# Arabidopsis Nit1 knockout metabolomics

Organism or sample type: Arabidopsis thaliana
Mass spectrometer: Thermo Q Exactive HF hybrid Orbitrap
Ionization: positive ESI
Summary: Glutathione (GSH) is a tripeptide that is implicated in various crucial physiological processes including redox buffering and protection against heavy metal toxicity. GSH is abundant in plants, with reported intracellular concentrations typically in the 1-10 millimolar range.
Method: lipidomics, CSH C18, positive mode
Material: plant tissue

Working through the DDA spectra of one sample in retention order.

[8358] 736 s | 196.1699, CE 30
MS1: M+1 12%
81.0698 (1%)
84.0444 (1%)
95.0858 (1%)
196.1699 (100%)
Ion formula C12H22NO+; adduct and structure open. Confidence 1.00.
Peaks:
- 81.0698 = C6H9+
- 84.0444 = C4H6NO+
- 95.0858 = C7H11+
- 196.1699 = C12H22NO+ precursor

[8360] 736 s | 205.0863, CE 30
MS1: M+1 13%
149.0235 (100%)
Ion formula C12H13O3+; adduct and structure open. Confidence 0.96.
Peaks:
- 149.0235 = C8H5O3+ (C4H8 lost)

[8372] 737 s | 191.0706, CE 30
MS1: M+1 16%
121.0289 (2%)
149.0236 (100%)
Ion formula C11H11O3+; adduct and structure open. Confidence 0.99.
Peaks:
- 149.0236 = C8H5O3+ (C3H6 lost)
Structure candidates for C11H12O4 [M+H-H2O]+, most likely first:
- 2-propoxycarbonylbenzoic acid, CCCOC(=O)c1ccccc1C(=O)O: 40%
- none of these: 60%

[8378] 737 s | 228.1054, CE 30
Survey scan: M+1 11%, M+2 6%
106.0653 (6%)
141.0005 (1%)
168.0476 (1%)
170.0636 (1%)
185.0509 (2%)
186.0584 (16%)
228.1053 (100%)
Level 4: C11H17NO2S | [M+H]+.
Peaks:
- 106.0653 = C7H8N+
- 141.0005 = C6H5O2S+ (C5H13N lost)
- 168.0476 = C8H10NOS+ (C3H8O lost)
- 170.0636 = C8H12NOS+ (C3H6O lost)
- 185.0509 = C8H11NO2S+•
- 186.0584 = C8H12NO2S+ (C3H6 lost)
- 228.1053 = C11H18NO2S+ precursor

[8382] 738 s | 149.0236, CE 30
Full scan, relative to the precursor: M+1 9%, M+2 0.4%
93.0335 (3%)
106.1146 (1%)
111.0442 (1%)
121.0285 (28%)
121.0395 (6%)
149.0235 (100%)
Ion formula C8H5O3+; adduct and structure open. Confidence 1.00.
Peaks:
- 93.0335 = C6H5O+ (C2O2 lost)
- 121.0285 = C7H5O2+ (CO lost)
- 149.0235 = C8H5O3+ precursor

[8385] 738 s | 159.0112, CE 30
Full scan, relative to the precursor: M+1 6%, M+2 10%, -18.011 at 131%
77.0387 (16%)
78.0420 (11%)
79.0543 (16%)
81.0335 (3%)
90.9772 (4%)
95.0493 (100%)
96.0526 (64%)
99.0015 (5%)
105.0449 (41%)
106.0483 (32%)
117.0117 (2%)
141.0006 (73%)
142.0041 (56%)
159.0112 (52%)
C6H6O3S, seen as [M+H]+; assigned to Benzenesulfonic acid, O=S(=O)(O)c1ccccc1. Likely class: Benzene and substituted derivatives. Confidence 0.96.
Peaks:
- 77.0387 = C6H5+ phenyl
- 79.0543 = C6H7+ (SO3 lost)
- 95.0493 = C6H7O+ (O2S lost)
- 141.0006 = C6H5O2S+ (H2O lost)
- 159.0112 = C6H7O3S+ precursor
Structure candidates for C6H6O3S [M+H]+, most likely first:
- Benzenesulfonic acid, O=S(=O)(O)c1ccccc1: 96%
- none of these: 4%

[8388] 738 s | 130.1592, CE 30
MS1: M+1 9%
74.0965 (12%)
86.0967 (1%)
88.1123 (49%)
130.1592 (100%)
Ion formula C8H20N+; adduct and structure open. Confidence 1.00.
Peaks:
- 74.0965 = C4H12N+ (C4H8 lost)
- 88.1123 = C5H14N+ (C3H6 lost)
- 130.1592 = C8H20N+ precursor

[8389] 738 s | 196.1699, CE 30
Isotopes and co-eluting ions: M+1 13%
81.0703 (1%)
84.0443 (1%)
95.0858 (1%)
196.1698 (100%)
Ion formula C12H22NO+; adduct and structure open. Confidence 1.00.
Peaks:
- 81.0703 = C6H9+
- 84.0443 = C4H6NO+
- 95.0858 = C7H11+
- 196.1698 = C12H22NO+ precursor

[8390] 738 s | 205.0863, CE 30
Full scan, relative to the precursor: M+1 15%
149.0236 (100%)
Ion formula C12H13O3+; adduct and structure open. Confidence 1.00.
Peaks:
- 149.0236 = C8H5O3+ (C4H8 lost)
Structure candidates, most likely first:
- Monobutyl phthalate, CCCCOC(=O)c1ccccc1C(=O)O as [M+H-H2O]+: 10%
- 4-acetyl-2-prop-2-enoxybenzaldehyde, C=CCOc1cc(C(C)=O)ccc1C=O as [M+H]+: 3%
- none of these: 87%

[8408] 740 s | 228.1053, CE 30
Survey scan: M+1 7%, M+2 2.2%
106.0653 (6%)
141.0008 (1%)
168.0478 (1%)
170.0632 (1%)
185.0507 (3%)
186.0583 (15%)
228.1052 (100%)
Formula C11H17NO2S ([M+H]+), rings plus double bonds: 4. No structure assigned.
Peaks:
- 106.0653 = C7H8N+
- 141.0008 = C6H5O2S+ (C5H13N lost)
- 168.0478 = C8H10NOS+ (C3H8O lost)
- 170.0632 = C8H12NOS+ (C3H6O lost)
- 185.0507 = C8H11NO2S+•
- 186.0583 = C8H12NO2S+ (C3H6 lost)
- 228.1052 = C11H18NO2S+ precursor

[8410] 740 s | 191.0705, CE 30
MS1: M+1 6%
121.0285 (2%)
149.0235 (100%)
Ion formula C11H11O3+; adduct and structure open. Confidence 0.99.
Peaks:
- 149.0235 = C8H5O3+ (C3H6 lost)
Structure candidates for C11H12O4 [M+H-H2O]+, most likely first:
- 2-propoxycarbonylbenzoic acid, CCCOC(=O)c1ccccc1C(=O)O: 40%
- none of these: 60%

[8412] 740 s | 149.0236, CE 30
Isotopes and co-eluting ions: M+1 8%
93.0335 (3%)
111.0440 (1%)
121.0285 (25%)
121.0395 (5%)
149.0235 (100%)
Ion formula C8H5O3+; adduct and structure open. Confidence 1.00.
Peaks:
- 93.0335 = C6H5O+ (C2O2 lost)
- 121.0285 = C7H5O2+ (CO lost)
- 149.0235 = C8H5O3+ precursor

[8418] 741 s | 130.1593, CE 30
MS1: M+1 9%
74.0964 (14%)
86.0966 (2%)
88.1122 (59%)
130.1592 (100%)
Ion formula C8H20N+; adduct and structure open. Likely class: Organonitrogen compounds. Confidence 1.00.
Peaks:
- 74.0964 = C4H12N+ (C4H8 lost)
- 88.1122 = C5H14N+ (C3H6 lost)
- 130.1592 = C8H20N+ precursor

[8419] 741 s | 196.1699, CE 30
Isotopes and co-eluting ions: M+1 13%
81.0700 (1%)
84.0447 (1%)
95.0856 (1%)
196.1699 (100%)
Ion formula C12H22NO+; adduct and structure open. Confidence 1.00.
Peaks:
- 81.0700 = C6H9+
- 84.0447 = C4H6NO+
- 95.0856 = C7H11+
- 196.1699 = C12H22NO+ precursor

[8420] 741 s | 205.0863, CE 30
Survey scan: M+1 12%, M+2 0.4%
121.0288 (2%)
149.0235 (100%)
Ion formula C12H13O3+; adduct and structure open. Confidence 1.00.
Peaks:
- 149.0235 = C8H5O3+ (C4H8 lost)

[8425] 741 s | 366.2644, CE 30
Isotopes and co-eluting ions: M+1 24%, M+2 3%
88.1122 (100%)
Ion formula C21H36NO4+; adduct and structure open. Confidence 0.92.
Peaks:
- 88.1122 = C5H14N+

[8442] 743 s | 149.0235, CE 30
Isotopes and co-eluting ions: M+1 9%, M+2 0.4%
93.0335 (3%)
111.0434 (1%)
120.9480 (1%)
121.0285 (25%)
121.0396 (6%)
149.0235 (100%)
Ion formula C8H5O3+; adduct and structure open. Confidence 1.00.
Peaks:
- 93.0335 = C6H5O+ (C2O2 lost)
- 121.0285 = C7H5O2+ (CO lost)
- 149.0235 = C8H5O3+ precursor

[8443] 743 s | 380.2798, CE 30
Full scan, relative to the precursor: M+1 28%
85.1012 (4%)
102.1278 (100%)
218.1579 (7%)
Ion formula C22H38NO4+; adduct and structure open. Confidence 0.94.
Peaks:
- 102.1278 = C6H16N+

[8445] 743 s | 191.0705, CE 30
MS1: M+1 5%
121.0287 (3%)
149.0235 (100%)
Ion formula C11H11O3+; adduct and structure open. Confidence 0.99.
Peaks:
- 149.0235 = C8H5O3+ (C3H6 lost)
Structure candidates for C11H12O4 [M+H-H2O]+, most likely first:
- 2-propoxycarbonylbenzoic acid, CCCOC(=O)c1ccccc1C(=O)O: 40%
- none of these: 60%

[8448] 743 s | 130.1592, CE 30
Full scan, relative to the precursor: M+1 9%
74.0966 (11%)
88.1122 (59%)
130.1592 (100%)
Ion formula C8H20N+; adduct and structure open. Likely class: Organonitrogen compounds. Confidence 1.00.
Peaks:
- 74.0966 = C4H12N+ (C4H8 lost)
- 88.1122 = C5H14N+ (C3H6 lost)
- 130.1592 = C8H20N+ precursor

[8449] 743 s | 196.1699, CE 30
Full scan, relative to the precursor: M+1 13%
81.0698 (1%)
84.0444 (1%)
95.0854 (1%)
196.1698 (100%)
Ion formula C12H22NO+; adduct and structure open. Confidence 1.00.
Peaks:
- 81.0698 = C6H9+
- 84.0444 = C4H6NO+
- 95.0854 = C7H11+
- 196.1698 = C12H22NO+ precursor

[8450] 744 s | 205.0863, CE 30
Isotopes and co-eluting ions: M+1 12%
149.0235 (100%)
Ion formula C12H13O3+; adduct and structure open. Confidence 0.97.
Peaks:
- 149.0235 = C8H5O3+ (C4H8 lost)

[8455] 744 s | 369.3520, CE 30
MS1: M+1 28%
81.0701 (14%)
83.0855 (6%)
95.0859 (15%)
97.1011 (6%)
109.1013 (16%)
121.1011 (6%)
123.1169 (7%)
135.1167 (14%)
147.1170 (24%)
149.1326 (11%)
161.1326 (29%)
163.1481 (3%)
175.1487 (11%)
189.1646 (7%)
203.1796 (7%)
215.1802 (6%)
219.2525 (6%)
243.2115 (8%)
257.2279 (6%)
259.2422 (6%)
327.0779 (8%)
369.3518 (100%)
Ion formula C27H45+; adduct and structure open. Likely class: Steroids and steroid derivatives. Confidence 1.00.
Peaks:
- 81.0701 = C6H9+
- 83.0855 = C6H11+
- 95.0859 = C7H11+
- 97.1011 = C7H13+
- 109.1013 = C8H13+
- 121.1011 = C9H13+
- 123.1169 = C9H15+
- 135.1167 = C10H15+
- 147.1170 = C11H15+
- 149.1326 = C11H17+
- 161.1326 = C12H17+
- 163.1481 = C12H19+
- 175.1487 = C13H19+
- 189.1646 = C14H21+
- 203.1796 = C15H23+
- 215.1802 = C16H23+
- 243.2115 = C18H27+
- 259.2422 = C19H31+
- 369.3518 = C27H45+ precursor

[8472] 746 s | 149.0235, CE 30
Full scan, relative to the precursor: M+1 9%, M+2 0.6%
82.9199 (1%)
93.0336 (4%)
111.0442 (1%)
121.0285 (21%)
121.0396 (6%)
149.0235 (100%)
Ion formula C8H5O3+; adduct and structure open. Confidence 1.00.
Peaks:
- 93.0336 = C6H5O+ (C2O2 lost)
- 121.0285 = C7H5O2+ (CO lost)
- 149.0235 = C8H5O3+ precursor

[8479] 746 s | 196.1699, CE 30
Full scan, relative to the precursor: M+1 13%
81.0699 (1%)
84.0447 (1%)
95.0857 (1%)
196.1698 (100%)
Ion formula C12H22NO+; adduct and structure open. Confidence 1.00.
Peaks:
- 81.0699 = C6H9+
- 84.0447 = C4H6NO+
- 95.0857 = C7H11+
- 196.1698 = C12H22NO+ precursor
